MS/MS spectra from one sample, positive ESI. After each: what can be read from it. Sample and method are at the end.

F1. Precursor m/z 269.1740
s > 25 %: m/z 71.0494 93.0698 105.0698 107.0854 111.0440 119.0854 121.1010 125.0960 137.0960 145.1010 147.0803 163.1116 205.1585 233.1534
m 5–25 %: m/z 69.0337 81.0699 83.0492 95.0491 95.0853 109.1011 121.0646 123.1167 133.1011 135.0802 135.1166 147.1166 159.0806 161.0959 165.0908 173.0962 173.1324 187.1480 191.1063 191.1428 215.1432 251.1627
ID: Assigned ions: 163.1116 C11H15O+, 147.0803 C10H11O+, 137.0960 C9H13O+, 125.0960 C8H13O+, 119.0854 C9H11+, 107.0854 C8H11+. Likely formula C15H24O4 ([M+H]+, ion C15H25O4+). Elutes at 198 s.

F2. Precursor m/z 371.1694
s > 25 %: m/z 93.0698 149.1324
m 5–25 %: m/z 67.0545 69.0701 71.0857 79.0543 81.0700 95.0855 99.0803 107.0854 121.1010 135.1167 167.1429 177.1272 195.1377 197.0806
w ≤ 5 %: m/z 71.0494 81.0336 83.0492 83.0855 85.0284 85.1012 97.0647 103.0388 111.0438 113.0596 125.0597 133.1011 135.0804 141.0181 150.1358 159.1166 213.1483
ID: The ion is C18H27O8+. This ion alone may not settle the call. Elutes at 198 s.

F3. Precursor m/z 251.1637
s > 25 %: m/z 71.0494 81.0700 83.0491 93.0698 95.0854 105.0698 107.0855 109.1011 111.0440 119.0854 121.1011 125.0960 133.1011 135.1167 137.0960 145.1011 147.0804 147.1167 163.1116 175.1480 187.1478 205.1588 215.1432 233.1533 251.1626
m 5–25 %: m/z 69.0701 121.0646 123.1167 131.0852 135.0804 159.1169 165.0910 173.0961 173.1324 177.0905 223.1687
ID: Assigned ions: 233.1533 C15H21O2+, 137.0960 C9H13O+, 125.0960 C8H13O+, 121.1011 C9H13+, 119.0854 C9H11+, 107.0855 C8H11+. The ion is best explained as C15H23O3+. Elutes at 198 s.

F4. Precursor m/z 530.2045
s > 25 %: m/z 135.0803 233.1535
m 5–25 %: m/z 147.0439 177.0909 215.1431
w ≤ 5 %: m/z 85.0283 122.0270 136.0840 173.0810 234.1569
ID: Not annotated. Elutes at 200 s.

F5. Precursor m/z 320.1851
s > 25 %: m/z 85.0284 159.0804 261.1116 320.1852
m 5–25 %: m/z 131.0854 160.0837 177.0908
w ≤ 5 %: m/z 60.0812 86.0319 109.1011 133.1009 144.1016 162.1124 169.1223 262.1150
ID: The ion is C18H26NO4+. Elutes at 208 s.

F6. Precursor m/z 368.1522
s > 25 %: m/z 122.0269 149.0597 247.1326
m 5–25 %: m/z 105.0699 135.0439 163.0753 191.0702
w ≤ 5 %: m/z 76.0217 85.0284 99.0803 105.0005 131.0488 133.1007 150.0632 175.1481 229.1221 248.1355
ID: Assigned ions: 247.1326 C15H19O3+, 163.0753 C10H11O2+, 149.0597 C9H9O2+, 122.0269 C3H8NO2S+. Likely formula C18H25NO5S ([M+H]+, ion C18H26NO5S+). Elutes at 198 s.

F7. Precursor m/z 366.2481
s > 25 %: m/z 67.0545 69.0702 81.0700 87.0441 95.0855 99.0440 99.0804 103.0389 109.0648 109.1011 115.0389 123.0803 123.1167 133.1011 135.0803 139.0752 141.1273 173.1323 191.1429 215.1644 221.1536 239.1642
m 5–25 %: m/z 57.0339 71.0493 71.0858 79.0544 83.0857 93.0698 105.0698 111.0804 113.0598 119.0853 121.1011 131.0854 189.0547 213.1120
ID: Likely formula C17H32O7 ([M+NH4]+, ion C17H36NO7+). Elutes at 204 s.

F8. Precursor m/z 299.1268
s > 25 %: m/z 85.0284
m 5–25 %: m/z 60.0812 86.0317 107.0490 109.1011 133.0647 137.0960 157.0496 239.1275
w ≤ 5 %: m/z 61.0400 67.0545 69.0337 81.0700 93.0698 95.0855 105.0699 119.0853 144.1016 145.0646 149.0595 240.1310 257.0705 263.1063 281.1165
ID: Fragments: 133.0647 C9H9O+, 85.0284 C4H5O2+. [M+H]+ of C18H18O4: Enterolactone, O=C1OCC(Cc2cccc(O)c2)C1Cc1cccc(O)c1, or an isomer much like it. Elutes at 211 s.
Chance of each structure for C18H18O4 [M+H]+: Enterolactone, O=C1OCC(Cc2cccc(O)c2)C1Cc1cccc(O)c1 0.47; 4,5-bis[(3-hydroxyphenyl)methyl]oxolan-3-one, O=C1COC(Cc2cccc(O)c2)C1Cc1cccc(O)c1 0.06; something else 0.47

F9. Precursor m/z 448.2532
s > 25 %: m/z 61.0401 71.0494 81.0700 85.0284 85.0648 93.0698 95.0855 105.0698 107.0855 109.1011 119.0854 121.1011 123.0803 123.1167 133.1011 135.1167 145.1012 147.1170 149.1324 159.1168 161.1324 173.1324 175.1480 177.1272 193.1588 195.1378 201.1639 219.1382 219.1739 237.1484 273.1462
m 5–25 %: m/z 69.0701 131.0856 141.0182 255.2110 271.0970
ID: Likely formula C21H34O9 ([M+NH4]+, ion C21H38NO9+). Elutes at 209 s.

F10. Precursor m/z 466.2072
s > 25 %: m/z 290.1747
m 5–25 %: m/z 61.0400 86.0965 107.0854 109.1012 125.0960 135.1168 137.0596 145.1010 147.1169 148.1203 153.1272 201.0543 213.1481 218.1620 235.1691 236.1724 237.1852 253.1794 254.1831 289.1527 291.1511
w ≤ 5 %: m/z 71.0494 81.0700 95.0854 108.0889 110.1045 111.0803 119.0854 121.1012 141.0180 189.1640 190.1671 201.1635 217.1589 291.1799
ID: Likely formula C23H31NO9 ([M+H]+, ion C23H32NO9+). Elutes at 213 s.

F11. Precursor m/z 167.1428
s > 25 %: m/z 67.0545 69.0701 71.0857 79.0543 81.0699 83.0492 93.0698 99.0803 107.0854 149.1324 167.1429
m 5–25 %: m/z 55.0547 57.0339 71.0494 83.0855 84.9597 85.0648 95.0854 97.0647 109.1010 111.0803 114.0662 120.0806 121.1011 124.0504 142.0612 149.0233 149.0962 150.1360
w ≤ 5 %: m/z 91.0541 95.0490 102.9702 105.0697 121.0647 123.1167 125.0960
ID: Main product ions: 149.1324 C11H17+, 107.0854 C8H11+, 71.0857 C5H11+, 69.0701 C5H9+. The ion is C11H19O+. Elutes at 198 s.

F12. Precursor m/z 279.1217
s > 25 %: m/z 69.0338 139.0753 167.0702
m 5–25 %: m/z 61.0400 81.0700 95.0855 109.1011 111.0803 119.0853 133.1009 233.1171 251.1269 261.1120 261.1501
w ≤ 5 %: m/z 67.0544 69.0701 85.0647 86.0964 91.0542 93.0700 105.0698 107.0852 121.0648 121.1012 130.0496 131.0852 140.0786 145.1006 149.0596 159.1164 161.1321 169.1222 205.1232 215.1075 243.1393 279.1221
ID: Tentative composition C15H19O5+. Elutes at 206 s.

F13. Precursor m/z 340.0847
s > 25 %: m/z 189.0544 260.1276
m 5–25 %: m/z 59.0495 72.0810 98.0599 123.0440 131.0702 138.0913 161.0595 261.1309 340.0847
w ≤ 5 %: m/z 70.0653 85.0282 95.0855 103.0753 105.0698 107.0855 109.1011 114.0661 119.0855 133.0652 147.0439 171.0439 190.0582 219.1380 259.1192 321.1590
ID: Likely formula C15H17NO6S ([M+H]+, ion C15H18NO6S+). Likely class: Organic sulfuric acids and derivatives. Elutes at 207 s.
Chance of each structure for C15H17NO6S [M+H]+: O=C(C=CC=Cc1ccc(OS(=O)(=O)O)c(O)c1)N1CCCC1 (in silico) 0.05; O=C(C=CC=Cc1ccc(O)c(OS(=O)(=O)O)c1)N1CCCC1 (in silico) 0.05; something else 0.90

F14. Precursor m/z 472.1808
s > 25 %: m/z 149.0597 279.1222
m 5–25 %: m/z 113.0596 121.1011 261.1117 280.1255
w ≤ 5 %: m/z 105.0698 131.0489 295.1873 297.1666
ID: Peaks explained: 279.1222 C15H19O5+, 149.0597 C9H9O2+. Likely formula C21H26O11 ([M+NH4]+, ion C21H30NO11+). Elutes at 199 s.

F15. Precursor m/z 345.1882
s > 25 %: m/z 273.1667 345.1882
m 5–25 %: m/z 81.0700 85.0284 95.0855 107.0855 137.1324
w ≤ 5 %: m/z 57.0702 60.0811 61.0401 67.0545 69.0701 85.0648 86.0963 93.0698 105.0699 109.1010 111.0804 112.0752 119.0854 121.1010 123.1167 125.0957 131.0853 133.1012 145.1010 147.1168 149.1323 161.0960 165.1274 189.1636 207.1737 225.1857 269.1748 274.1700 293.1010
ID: Likely formula C15H30O7 ([M+Na]+, ion C15H30NaO7+). This ion alone may not settle the call. Elutes at 206 s.

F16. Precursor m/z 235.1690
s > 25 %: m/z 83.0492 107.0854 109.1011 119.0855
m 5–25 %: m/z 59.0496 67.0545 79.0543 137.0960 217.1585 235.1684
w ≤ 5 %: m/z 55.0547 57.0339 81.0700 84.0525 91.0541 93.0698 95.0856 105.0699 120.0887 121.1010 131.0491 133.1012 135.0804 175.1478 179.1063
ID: Main product ions: 119.0855 C9H11+, 109.1011 C8H13+, 107.0854 C8H11+, 83.0492 C5H7O+. The ion is C15H23O2+. Elutes at 204 s.

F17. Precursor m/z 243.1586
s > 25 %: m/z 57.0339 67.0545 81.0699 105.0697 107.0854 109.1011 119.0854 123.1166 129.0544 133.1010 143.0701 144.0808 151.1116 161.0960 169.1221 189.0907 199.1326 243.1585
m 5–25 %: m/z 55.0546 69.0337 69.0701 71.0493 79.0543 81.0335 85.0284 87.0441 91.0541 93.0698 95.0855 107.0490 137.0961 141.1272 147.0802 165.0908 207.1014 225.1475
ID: Tentative composition C13H23O4+. Elutes at 193 s.

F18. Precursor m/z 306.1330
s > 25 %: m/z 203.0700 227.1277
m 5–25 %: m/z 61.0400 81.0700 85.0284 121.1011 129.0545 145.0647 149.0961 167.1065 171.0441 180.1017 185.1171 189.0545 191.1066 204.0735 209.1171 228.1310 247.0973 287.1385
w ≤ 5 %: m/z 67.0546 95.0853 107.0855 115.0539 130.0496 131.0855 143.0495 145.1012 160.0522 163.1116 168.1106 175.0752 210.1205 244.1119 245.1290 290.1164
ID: Peaks explained: 209.1171 C12H17O3+, 203.0700 C12H11O3+, 185.1171 C10H17O3+, 167.1065 C10H15O2+, 121.1011 C9H13+, 85.0284 C4H5O2+. The ion is C16H20NO5+. Elutes at 202 s.

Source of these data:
Organism or sample type: Homo sapiens
Acquired on: Q Exactive
Material: urine
Method: C18 RP-UHPLC, positive mode, Q Exactive
Clinical group: type 1 diabetes, overweight
Study: IIN - Seed Urine Data
Repository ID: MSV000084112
